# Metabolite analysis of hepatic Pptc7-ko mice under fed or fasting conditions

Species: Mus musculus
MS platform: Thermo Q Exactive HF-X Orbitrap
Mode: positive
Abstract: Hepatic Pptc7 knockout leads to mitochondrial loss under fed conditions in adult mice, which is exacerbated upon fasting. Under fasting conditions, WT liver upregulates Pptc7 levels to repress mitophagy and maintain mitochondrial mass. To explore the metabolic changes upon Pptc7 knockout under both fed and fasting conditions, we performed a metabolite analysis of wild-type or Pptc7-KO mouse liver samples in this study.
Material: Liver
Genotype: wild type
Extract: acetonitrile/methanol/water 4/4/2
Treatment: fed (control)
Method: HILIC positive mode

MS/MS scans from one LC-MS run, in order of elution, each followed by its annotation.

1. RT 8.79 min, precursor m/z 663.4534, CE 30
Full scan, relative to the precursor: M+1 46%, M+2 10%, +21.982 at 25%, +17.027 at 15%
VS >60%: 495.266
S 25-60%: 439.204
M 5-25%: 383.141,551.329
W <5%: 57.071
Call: Unassigned.

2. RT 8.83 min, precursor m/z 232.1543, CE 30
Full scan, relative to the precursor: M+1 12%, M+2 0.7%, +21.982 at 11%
VS >60%: 85.029 [C4H5O2+ (loss of C7H17NO2)]
S 25-60%: 232.154 [C11H22NO4+ precursor]
M 5-25%: 60.082 [C3H10N+ (loss of C8H12O4)],173.081 [C8H13O4+ (loss of C3H9N)]
W <5%: 71.050 [C4H7O+ (loss of C7H15NO3)],144.102 [C7H14NO2+ (loss of C4H8O2)]
Call: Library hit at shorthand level: CAR 4:0 | C11H22NO4 | [M]+. Belongs to acylcarnitine.

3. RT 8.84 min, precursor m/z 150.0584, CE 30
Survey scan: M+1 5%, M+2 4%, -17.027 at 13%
VS >60%: 56.050 [C3H6N+ (loss of C2H6O2S)],104.053 [C4H10NS+ (loss of CH2O2)],133.032 [C5H9O2S+ (loss of NH3)]
M 5-25%: 61.011 [C2H5S+ (loss of C3H7NO2)],87.027 [C4H7S+ (loss of CH5NO2)],90.092,102.055 [C4H8NO2+ (loss of CH4S)],150.058 [C5H12NO2S+ precursor]
W <5%: 74.024 [C2H4NO2+ (loss of C3H8S)],74.061 [C3H8NO+ (loss of C2H4OS)],84.045 [C4H6NO+ (loss of CH6OS)]
Call: [M+H]+ of Methionine (C5H11NO2S); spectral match. CSCCC(N)C(=O)O

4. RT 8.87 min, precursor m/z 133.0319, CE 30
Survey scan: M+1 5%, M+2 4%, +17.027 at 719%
VS >60%: 87.027 [C4H7S+ (loss of CH2O2)]
S 25-60%: 61.011 [C2H5S+ (loss of C3H4O2)],133.032 [C5H9O2S+ precursor]
M 5-25%: 58.996 [C2H3S+ (loss of C3H6O2)],85.011 [C4H5S+ (loss of CH4O2)],85.029 [C4H5O2+ (loss of CH4S)],105.001 [C3H5O2S+ (loss of C2H4)]
W <5%: 53.039,57.034 [C3H5O+ (loss of C2H4OS)],74.991,75.027,77.006,91.021,105.037 [C4H9OS+ (loss of CO)]
Call: The ion is C5H9O2S+. Class: Lactones.

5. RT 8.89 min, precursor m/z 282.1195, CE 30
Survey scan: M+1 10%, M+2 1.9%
VS >60%: 150.078 [C6H8N5+ (loss of C5H8O4)]
M 5-25%: 104.993
W <5%: 258.998
Call: The ion is C11H16N5O4+. Class: Purine nucleosides.

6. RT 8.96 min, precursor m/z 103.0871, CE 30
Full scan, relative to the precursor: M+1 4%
VS >60%: 62.061 [C2H8NO+ (loss of C2H3N)],103.087 [C4H11N2O+ precursor]
M 5-25%: 59.061 [C2H7N2+ (loss of C2H4O)],72.081,85.077 [C4H9N2+ (loss of H2O)],86.061 [C4H8NO+ (loss of NH3)]
W <5%: 58.066
Call: The ion is C4H11N2O+. Class: Organonitrogen compounds.

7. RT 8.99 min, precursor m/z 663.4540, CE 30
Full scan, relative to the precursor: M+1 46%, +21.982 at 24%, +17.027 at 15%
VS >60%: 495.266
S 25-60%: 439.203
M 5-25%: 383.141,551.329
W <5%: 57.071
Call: No annotation.

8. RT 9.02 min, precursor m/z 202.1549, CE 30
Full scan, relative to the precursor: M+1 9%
VS >60%: 144.102 [C7H14NO2+ (loss of C2H6N2)]
W <5%: 102.092
Call: The ion is C9H20N3O2+.

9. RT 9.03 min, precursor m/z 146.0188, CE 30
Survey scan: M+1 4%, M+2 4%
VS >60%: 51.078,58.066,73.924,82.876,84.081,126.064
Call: Unassigned.

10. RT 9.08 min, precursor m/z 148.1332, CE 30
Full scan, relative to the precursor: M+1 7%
VS >60%: 148.133 [C7H18NO2+ precursor]
M 5-25%: 60.082 [C3H10N+ (loss of C4H8O2)]
W <5%: 89.060,139.844
Call: The ion is C7H18NO2+.

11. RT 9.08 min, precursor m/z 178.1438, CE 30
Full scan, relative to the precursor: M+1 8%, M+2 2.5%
VS >60%: 178.144 [C8H20NO3+ precursor]
W <5%: 72.081 [C4H10N+ (loss of C4H10O3)],85.089,89.060 [C4H9O2+ (loss of C4H11NO)],90.092 [C4H12NO+ (loss of C4H8O2)],134.118 [C6H16NO2+ (loss of C2H4O)]
Call: The ion is C8H20NO3+.

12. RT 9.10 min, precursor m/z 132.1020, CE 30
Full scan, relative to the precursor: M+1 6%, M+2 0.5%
VS >60%: 132.102 [C6H14NO2+ precursor]
S 25-60%: 58.066 [C3H8N+ (loss of C3H6O2)],59.074
W <5%: 86.097
Call: The ion is C6H14NO2+.
Structure candidates for C6H13NO2 [M+H]+, most likely first: 0.27 Alanine betaine, CC(C(=O)[O-])[N+](C)(C)C | 0.73 something else

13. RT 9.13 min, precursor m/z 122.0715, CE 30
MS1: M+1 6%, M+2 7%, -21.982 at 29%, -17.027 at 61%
VS >60%: 81.045 [C4H5N2+ (loss of C2H3N)],122.072 [C6H8N3+ precursor]
M 5-25%: 54.035 [C3H4N+ (loss of C3H4N2)],80.050 [C5H6N+ (loss of CH2N2)]
Call: The ion is C6H8N3+.

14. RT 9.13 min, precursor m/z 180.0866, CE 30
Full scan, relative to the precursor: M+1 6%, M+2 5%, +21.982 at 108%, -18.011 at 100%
VS >60%: 85.029 [C4H5O2+ (loss of C2H9NO3)]
S 25-60%: 97.029 [C5H5O2+ (loss of CH9NO3)],98.976,116.986,127.039 [C6H7O3+ (loss of 2 H2O + NH3)],144.066 [C6H10NO3+ (loss of 2 H2O)],145.050 [C6H9O4+ (loss of H2O + NH3)],162.076 [C6H12NO4+ (loss of H2O)]
M 5-25%: 60.045 [C2H6NO+ (loss of C4H8O4)],69.034 [C4H5O+ (loss of C2H9NO4)],91.039 [C3H7O3+ (loss of C3H7NO2)],109.029 [C6H5O2+ (loss of H9NO3)],115.039 [C5H7O3+ (loss of CH7NO2)],126.055 [C6H8NO2+ (loss of 3 H2O)],134.997,137.107,140.002,158.013
Call: The ion is C6H14NO5+.
Structure candidates for C6H13NO5 [M+H]+, most likely first: 0.12 Glucosamine, NC1C(O)OC(CO)C(O)C1O | 0.10 2-amino-3,4,5,6-tetrahydroxyhexanal, NC(C=O)C(O)C(O)C(O)CO | 0.09 Kanosamine, NC(C(O)C=O)C(O)C(O)CO | 0.08 2-amino-6-(hydroxymethyl)oxane-3,4,5-triol, NC1OC(CO)C(O)C(O)C1O | 0.61 something else

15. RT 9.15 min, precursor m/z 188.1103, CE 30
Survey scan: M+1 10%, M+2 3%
VS >60%: 188.111 [C9H18NOS+ precursor]
M 5-25%: 72.081 [C4H10N+ (loss of C5H8OS)],100.076 [C5H10NO+ (loss of C4H8S)],112.112 [C7H14N+ (loss of C2H4OS)],171.149
W <5%: 104.993,105.996,114.092,117.103,170.063
Call: Best ion formula, uncertain: C9H18NOS+.

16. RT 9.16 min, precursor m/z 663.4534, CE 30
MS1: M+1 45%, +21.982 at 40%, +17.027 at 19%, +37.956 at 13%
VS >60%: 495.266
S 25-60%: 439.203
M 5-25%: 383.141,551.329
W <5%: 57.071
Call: Unknown.

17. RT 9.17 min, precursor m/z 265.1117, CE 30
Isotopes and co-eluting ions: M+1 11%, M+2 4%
VS >60%: 122.072 [C6H8N3+ (loss of C6H9NOS)]
S 25-60%: 144.048 [C6H10NOS+ (loss of C6H7N3)]
Call: The ion is C12H17N4OS+.

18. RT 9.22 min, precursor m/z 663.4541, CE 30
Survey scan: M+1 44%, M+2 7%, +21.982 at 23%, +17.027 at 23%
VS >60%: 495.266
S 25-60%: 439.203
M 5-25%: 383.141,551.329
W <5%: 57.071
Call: Unknown.

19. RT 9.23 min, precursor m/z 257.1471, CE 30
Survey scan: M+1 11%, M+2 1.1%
VS >60%: 140.068 [C5H11NNaO2+ (loss of C5H11NO2)]
Call: The ion is C10H22N2NaO4+. This ion alone may not settle the call.

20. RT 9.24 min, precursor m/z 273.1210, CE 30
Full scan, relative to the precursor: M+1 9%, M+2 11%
VS >60%: 156.042 [C5H11KNO2+ (loss of C5H11NO2)]
Call: The ion is C10H22KN2O4+. This ion alone may not settle the call.

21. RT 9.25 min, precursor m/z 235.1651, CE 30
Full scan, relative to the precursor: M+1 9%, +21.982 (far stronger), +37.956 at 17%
VS >60%: 118.087 [C5H12NO2+ (loss of C5H11NO2)]
Call: The ion is C10H23N2O4+. Class: Carboxylic acids and derivatives.

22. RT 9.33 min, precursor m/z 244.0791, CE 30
VS >60%: 203.053 [C6H12NaO6+ (loss of C2H3N)]
M 5-25%: 244.079 [C8H15NNaO6+ precursor]
Call: The ion is C8H15NNaO6+. This ion alone may not settle the call.

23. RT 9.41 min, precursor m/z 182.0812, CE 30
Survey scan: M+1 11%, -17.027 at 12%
VS >60%: 136.076 [C8H10NO+ (loss of CH2O2)]
S 25-60%: 123.044 [C7H7O2+ (loss of C2H5NO)],165.055 [C9H9O3+ (loss of NH3)]
M 5-25%: 98.976,99.979,119.049 [C8H7O+ (loss of CH5NO2)],147.044 [C9H7O2+ (loss of H2O + NH3)],182.081 [C9H12NO3+ precursor]
W <5%: 116.986,140.002
Call: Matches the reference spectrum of Tyrosine. Formula C9H11NO3, ion [M+H]+, structure NC(Cc1ccc(O)cc1)C(=O)O. No standard was run, so an isomer is possible.

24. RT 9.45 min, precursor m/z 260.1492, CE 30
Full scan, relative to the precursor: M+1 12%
VS >60%: 85.029 [C4H5O2+ (loss of C8H17NO3)],99.045 [C5H7O2+ (loss of C7H15NO3)],260.149 [C12H22NO5+ precursor]
S 25-60%: 201.076 [C9H13O5+ (loss of C3H9N)]
M 5-25%: 60.081 [C3H10N+],117.055 [C5H9O3+ (loss of C7H13NO2)],144.102 [C7H14NO2+ (loss of C5H8O3)],158.997
W <5%: 177.007
Call: Level 3: CAR 5:1;O | C12H21NO5 | [M+H]+. The places of the oxygens and of any double bond are not determined.

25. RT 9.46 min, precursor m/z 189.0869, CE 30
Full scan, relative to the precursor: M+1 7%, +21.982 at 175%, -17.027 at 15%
VS >60%: 130.050 [C5H8NO3+ (loss of C2H5NO)]
M 5-25%: 84.045 [C4H6NO+ (loss of C3H7NO3)],172.060 [C7H10NO4+ (loss of NH3)]
W <5%: 129.066 [C5H9N2O2+ (loss of C2H4O2)],147.076 [C5H11N2O3+ (loss of C2H2O)],171.076 [C7H11N2O3+ (loss of H2O)]
Call: Neutral formula C7H12N2O4 ([M+H]+); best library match Aceglutamide, SMILES C(=N)(O)CCC(N=C(C)O)C(=O)O.

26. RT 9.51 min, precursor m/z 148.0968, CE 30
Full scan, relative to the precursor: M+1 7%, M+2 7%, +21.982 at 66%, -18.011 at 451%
VS >60%: 148.097 [C6H14NO3+ precursor]
S 25-60%: 58.066 [C3H8N+ (loss of C3H6O3)],104.071 [C4H10NO2+ (loss of C2H4O)]
W <5%: 60.082 [C3H10N+ (loss of C3H4O3)],69.012,88.022,90.968,123.888
Call: The ion is C6H14NO3+.

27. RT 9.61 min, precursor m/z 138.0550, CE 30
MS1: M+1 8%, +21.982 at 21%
VS >60%: 138.055 [C7H8NO2+ precursor]
M 5-25%: 93.058 [C6H7N+•],120.045 [C7H6NO+ (loss of H2O)]
W <5%: 65.039,80.050,92.050 [C6H6N+ (loss of CH2O2)],94.066 [C6H8N+ (loss of CO2)],95.069,110.060 [C6H8NO+ (loss of CO)]
Call: [M+H]+, C7H7NO2, O=C(O)Cc1cccnc1, 3-Pyridylacetic acid [level 2]. Compound class: Organoheterocyclic compounds / Pyridines and derivatives.

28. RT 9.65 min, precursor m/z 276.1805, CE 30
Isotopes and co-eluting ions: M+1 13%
VS >60%: 85.029 [C4H5O2+ (loss of C9H21NO3)],115.076 [C6H11O2+ (loss of C7H15NO3)],276.180 [C13H26NO5+ precursor]
M 5-25%: 60.081 [C3H10N+],69.071 [C5H9+],97.065 [C6H9O+ (loss of C7H17NO4)],144.102 [C7H14NO2+ (loss of C6H12O3)],199.096 [C10H15O4+ (loss of C3H11NO)]
W <5%: 73.065,103.039 [C4H7O3+ (loss of C9H19NO2)]
Call: Fragments are those of a acylcarnitine. Mass fits CAR 6:0;O, C13H25NO5, as [M+H]+.

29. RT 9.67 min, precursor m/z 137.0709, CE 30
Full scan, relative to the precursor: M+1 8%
VS >60%: 137.071 [C7H9N2O+ precursor]
M 5-25%: 94.066 [C6H8N+ (loss of HNCO)]
W <5%: 78.034,92.050 [C6H6N+ (loss of CH3NO)],96.045 [C5H6NO+ (loss of C2H3N)],106.029,108.045 [C6H6NO+ (loss of CH3N)],110.060 [C6H8NO+ (loss of HCN)],119.061
Call: Putatively 1-Methylnicotinamide (C7H9N2O, [M]+): C[n+]1cccc(C(N)=O)c1
